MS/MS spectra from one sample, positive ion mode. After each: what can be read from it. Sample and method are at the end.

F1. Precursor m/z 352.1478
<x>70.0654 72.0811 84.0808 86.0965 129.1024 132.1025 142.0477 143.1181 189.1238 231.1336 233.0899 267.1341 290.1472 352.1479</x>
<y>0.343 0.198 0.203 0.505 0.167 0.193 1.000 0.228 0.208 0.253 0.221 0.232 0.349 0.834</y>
Likely formula C14H23N3O6 ([M+Na]+, ion C14H23N3NaO6+). (p = 0.93). RT = 0.8 min.
Assigned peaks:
  m/z 352.1479 C14H23N3NaO6+ precursor
  m/z 290.1472 C13H21N3NaO3+ (loss of CH2O3)
  m/z 267.1341 C13H19N2O4+ (loss of CH4NNaO2)
  m/z 233.0899 C10H14N2NaO3+ (loss of C4H9NO3)
  m/z 231.1336 C10H19N2O4+ (loss of C4H4NNaO2)
  m/z 189.1238 C8H17N2O3+ (loss of C6H6NNaO3)
  m/z 143.1181 C7H15N2O+
  m/z 142.0477 C4H9NNaO3+
  m/z 132.1025 C6H14NO2+
  m/z 129.1024 C6H13N2O+
  m/z 86.0965 C5H12N+
  m/z 84.0808 C5H10N+
  m/z 72.0811 C4H10N+
  m/z 70.0654 C4H8N+

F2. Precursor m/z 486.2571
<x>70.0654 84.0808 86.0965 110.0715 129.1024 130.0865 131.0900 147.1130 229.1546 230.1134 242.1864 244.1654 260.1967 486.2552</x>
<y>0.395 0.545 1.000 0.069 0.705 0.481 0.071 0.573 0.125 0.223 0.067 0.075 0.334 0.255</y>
The ion is C21H36N5O8+. Likely class: Polypeptides. (p = 0.92). RT = 0.8 min.
Chance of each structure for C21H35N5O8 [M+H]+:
  CC(C)CC(NC(=O)C(CC(=O)O)NC(=O)C1CCC(=O)N1)C(=O)NC(CCCCN)C(=O)O (in silico): 12%
  CCC(C)C(NC(=O)C(CC(=O)O)NC(=O)C1CCC(=O)N1)C(=O)NC(CCCCN)C(=O)O (in silico): 3%
  other: 85%
Assigned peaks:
  m/z 486.2552 C21H36N5O8+ precursor
  m/z 260.1967 C12H26N3O3+
  m/z 244.1654 C11H22N3O3+
  m/z 242.1864 C12H24N3O2+
  m/z 230.1134 C9H16N3O4+
  m/z 229.1546 C11H21N2O3+
  m/z 147.1130 C6H15N2O2+
  m/z 130.0865 C6H12NO2+
  m/z 129.1024 C6H13N2O+
  m/z 110.0715 C5H8N3+
  m/z 86.0965 C5H12N+
  m/z 84.0808 C5H10N+
  m/z 70.0654 C4H8N+

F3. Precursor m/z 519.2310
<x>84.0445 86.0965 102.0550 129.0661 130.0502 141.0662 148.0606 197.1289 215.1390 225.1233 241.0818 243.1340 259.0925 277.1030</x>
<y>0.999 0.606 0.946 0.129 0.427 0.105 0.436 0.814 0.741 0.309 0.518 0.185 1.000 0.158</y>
Likely formula C21H34N4O11 ([M+H]+, ion C21H35N4O11+). Likely class: Polypeptides. (p = 1.00). RT = 0.7 min.
Chance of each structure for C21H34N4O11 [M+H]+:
  CC(C)CC(NC(=O)C(N)CCC(=O)O)C(=O)NC(CCC(=O)O)C(=O)NC(CCC(=O)O)C(=O)O (in silico): 15%
  other: 85%
Assigned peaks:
  m/z 277.1030 C10H17N2O7+
  m/z 259.0925 C10H15N2O6+
  m/z 243.1340 C11H19N2O4+
  m/z 241.0818 C10H13N2O5+
  m/z 225.1233 C11H17N2O3+
  m/z 215.1390 C10H19N2O3+
  m/z 197.1289 C10H17N2O2+
  m/z 148.0606 C5H10NO4+
  m/z 141.0662 C6H9N2O2+
  m/z 130.0502 C5H8NO3+
  m/z 129.0661 C5H9N2O2+
  m/z 102.0550 C4H8NO2+
  m/z 86.0965 C5H12N+
  m/z 84.0445 C4H6NO+

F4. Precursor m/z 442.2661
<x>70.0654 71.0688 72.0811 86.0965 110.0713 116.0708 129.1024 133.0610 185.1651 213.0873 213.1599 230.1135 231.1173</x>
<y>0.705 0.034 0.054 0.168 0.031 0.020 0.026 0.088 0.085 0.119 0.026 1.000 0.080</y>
Likely formula C20H35N5O6 ([M+H]+, ion C20H36N5O6+). (p = 0.99). RT = 0.7 min.
Chance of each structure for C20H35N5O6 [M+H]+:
  CC(C)CC(N)C(=O)NC(C(=O)N1CCCC1C(=O)NC(CC(N)=O)C(=O)O)C(C)C (in silico): 7%
  CCC(C)C(N)C(=O)NC(C(=O)N1CCCC1C(=O)NC(CC(N)=O)C(=O)O)C(C)C (in silico): 4%
  other: 89%
Assigned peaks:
  m/z 230.1135 C9H16N3O4+
  m/z 213.0873 C9H13N2O4+
  m/z 185.1651 C10H21N2O+
  m/z 133.0610 C4H9N2O3+
  m/z 86.0965 C5H12N+
  m/z 72.0811 C4H10N+
  m/z 70.0654 C4H8N+

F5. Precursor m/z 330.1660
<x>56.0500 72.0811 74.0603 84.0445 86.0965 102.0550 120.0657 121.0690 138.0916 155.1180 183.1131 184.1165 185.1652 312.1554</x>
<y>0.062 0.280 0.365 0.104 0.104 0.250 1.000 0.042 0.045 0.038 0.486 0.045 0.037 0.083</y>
The ion is C14H24N3O6+. (p = 1.00). RT = 0.7 min.
Assigned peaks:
  m/z 312.1554 C14H22N3O5+ (loss of H2O)
  m/z 183.1131 C9H15N2O2+ (loss of C5H9NO4)
  m/z 138.0916 C8H12NO+ (loss of C6H12N2O5)
  m/z 120.0657 C4H10NO3+
  m/z 102.0550 C4H8NO2+
  m/z 86.0965 C5H12N+
  m/z 84.0445 C4H6NO+
  m/z 74.0603 C3H8NO+
  m/z 72.0811 C4H10N+
  m/z 56.0500 C3H6N+

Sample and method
Organism or sample type: Lactobacillus reuteri
Acquired on: Q Exactive
Preparation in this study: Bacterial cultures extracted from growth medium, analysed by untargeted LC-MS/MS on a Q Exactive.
Time: 0 h
Material: bacterial culture
Strain: G000016825 | Limosilactobacillus reuteri CF48-3A
Treatment: no bile acids (control)
Project: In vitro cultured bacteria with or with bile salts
Keywords: Bile acids, Mono-culture
MassIVE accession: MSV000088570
